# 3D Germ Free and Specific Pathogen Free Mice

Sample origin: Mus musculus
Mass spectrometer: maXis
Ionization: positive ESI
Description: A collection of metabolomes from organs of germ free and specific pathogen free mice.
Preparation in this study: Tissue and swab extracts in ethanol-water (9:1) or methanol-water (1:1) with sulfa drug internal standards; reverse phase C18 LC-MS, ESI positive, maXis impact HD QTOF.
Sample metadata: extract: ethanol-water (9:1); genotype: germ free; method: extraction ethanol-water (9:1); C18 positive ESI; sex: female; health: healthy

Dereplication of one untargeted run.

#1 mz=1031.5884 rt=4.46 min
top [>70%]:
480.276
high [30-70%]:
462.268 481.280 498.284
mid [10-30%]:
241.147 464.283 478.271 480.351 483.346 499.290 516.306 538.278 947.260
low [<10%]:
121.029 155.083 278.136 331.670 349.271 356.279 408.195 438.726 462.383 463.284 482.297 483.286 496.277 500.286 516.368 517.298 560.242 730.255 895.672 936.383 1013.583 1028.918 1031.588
Ion formula C52H91N2O14S2+; adduct and structure open. Likely class: Steroids and steroid derivatives.
Peak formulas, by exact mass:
  1031.588: C52H91N2O14S2+ precursor
  1013.583: C52H89N2O13S2+
  408.195: C28H26NO2+
  356.279: C20H38NO4+
  241.147: C16H19NO+•
  121.029: C7H5O2+

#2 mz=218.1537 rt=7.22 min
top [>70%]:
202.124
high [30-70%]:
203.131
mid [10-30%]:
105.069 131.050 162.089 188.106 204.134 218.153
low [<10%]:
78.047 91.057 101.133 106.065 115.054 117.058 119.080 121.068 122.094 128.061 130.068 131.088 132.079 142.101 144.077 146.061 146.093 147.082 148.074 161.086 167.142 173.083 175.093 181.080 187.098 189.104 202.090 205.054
Ion formula C14H20NO+; adduct and structure open.
Peak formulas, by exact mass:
  218.153: C14H20NO+ precursor
  203.131: C13H17NO+•
  202.124: C13H16NO+
  188.106: C12H14NO+
  131.050: C9H7O+
  115.054: C9H7+
  106.065: C7H8N+
  105.069: C8H9+

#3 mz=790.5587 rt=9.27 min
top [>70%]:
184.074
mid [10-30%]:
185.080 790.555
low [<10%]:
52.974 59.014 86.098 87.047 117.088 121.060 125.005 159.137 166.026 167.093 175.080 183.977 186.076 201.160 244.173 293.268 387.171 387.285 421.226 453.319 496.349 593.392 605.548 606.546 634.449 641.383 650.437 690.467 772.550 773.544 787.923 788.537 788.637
C42H81NO10P+; most likely C42H80NO10P as [M+H]+. No structure assigned. Likely class: Glycerophospholipids.
Peak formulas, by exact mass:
  790.555: C42H81NO10P+ precursor
  184.074: C5H15NO4P+
